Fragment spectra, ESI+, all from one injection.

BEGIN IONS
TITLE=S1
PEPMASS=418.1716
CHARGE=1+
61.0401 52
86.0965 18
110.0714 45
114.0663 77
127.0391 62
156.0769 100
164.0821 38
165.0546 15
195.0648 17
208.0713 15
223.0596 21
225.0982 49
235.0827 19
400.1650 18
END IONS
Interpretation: Ion C19H24N5O6+, likely [M+H]+ of C19H23N5O6; structure open. Likely class: Polypeptides. RT 0.7 min.
Ranked candidates for C19H23N5O6 [M+H]+: NC(CC(=O)O)C(=O)NC(Cc1cnc[nH]1)C(=O)NC(Cc1ccccc1)C(=O)O: 0.43; NC(CC(=O)O)C(=O)NC(Cc1ccccc1)C(=O)NC(Cc1cnc[nH]1)C(=O)O: 0.03; something else: 0.54

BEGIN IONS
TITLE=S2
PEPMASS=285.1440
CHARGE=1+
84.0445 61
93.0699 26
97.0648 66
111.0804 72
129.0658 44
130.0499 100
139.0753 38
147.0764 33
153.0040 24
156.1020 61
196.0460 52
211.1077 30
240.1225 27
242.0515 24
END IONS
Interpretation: Best ion formula, uncertain: C13H21N2O5+. RT 0.7 min.

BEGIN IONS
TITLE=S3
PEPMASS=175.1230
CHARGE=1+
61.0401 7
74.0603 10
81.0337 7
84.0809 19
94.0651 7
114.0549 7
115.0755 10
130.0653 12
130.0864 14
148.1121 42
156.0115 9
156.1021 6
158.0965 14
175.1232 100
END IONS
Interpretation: The ion is C11H15N2+. May be an in-source fragment. RT 0.6 min.

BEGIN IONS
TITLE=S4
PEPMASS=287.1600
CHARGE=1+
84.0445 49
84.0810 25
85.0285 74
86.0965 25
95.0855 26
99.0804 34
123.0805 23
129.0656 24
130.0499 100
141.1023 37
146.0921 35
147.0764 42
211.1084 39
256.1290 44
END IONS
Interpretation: Ion C13H23N2O5+, likely [M+H]+ of C13H22N2O5; structure open. Likely class: Carboxylic acids and derivatives. RT 0.7 min.

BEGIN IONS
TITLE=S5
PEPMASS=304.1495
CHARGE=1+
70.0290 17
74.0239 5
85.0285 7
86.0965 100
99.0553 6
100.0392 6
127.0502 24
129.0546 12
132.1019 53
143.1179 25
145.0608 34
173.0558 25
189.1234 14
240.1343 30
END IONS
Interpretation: Ion C12H22N3O6+, likely [M+H]+ of C12H21N3O6; structure open. Likely class: Polypeptides. RT 0.7 min.
Ranked candidates for C12H21N3O6 [M+H]+: Asp-Gly-Leu, CC(C)CC(NC(=O)CNC(=O)C(N)CC(=O)O)C(=O)O: 0.16; Asp-Gly-Ile, CCC(C)C(NC(=O)CNC(=O)C(N)CC(=O)O)C(=O)O: 0.09; something else: 0.75

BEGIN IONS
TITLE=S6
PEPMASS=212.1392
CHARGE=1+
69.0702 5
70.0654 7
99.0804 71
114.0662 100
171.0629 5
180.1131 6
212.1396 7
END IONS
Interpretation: The ion is C10H18N3O2+. RT 0.5 min.

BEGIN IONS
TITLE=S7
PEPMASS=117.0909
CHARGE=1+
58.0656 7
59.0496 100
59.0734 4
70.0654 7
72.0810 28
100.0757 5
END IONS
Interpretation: The ion is C6H13O2+. RT 0.6 min.

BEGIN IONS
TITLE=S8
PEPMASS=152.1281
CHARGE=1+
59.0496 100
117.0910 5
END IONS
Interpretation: Ion C6H18NO3+, likely [M+NH4]+ of C6H14O3; structure open. Likely class: Organooxygen compounds. RT 0.6 min.
Ranked candidates for C6H14O3 [M+NH4]+: poly(propylene glycol) macromolecule, CC(O)COC(C)CO: 0.12; 1,1'-oxydi-2-propanol, CC(O)COCC(C)O: 0.12; 3-(3-hydroxypropoxy)propan-1-ol, OCCCOCCCO: 0.04; something else: 0.72

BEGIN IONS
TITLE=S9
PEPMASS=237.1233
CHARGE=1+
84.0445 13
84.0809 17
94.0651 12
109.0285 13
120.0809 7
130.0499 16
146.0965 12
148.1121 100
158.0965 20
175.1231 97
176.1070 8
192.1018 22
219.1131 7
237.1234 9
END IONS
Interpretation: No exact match. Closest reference: a known compound, CCC=CC=CC(=O)NC(CCC(N)=O)C(=O)O ([M+H]+ 255.1339), shifted by -18.0106 (-H2O). That gives C12H17N2O3+. The link is tentative. RT 0.6 min.

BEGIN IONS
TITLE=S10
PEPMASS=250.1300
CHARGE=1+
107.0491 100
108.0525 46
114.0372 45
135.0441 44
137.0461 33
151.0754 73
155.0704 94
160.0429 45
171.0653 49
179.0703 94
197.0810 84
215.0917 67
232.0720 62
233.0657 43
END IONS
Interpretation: Ion C10H20NO6+, likely [M+NH4]+ of C10H16O6; structure open. RT 0.6 min.

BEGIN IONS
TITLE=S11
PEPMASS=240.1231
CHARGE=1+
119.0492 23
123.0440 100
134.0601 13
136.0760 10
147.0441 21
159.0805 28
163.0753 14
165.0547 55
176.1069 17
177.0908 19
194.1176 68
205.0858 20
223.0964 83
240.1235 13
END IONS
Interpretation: The ion is C12H18NO4+. Likely class: Carboxylic acids and derivatives. RT 0.6 min.

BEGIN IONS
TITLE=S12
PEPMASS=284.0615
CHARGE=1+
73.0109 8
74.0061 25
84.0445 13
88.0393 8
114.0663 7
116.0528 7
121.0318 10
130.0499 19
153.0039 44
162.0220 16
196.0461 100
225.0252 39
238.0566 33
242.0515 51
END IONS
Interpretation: Ion C9H18NO5S2+, likely [M+H]+ of C9H17NO5S2; structure open. Likely class: Carboxylic acids and derivatives. RT 0.7 min.
Ranked candidates for C9H17NO5S2 [M+H]+: CC(=O)NC(CSCCCS(C)(=O)=O)C(=O)O (in silico): 0.13; 2-acetamido-3-(2-ethylsulfonylethylsulfanyl)propanoic acid, CCS(=O)(=O)CCSCC(NC(C)=O)C(=O)O: 0.06; something else: 0.81

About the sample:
Source: Homo sapiens
Mass spectrometer: Q Exactive
Study design: Urine metabolomics of children and adolescents comparing healthy participants with those with type 1 diabetes. Untargeted LC-MS/MS profiling of urine samples, with solvent blanks, washes and standard mixes as controls.
Preparation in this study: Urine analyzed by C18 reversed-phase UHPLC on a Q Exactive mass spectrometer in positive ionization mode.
Sample: material: urine; method: C18 RP-UHPLC positive mode, Q Exactive; clinical group: type 1 diabetes
Data set: SEED Grants - - Urine
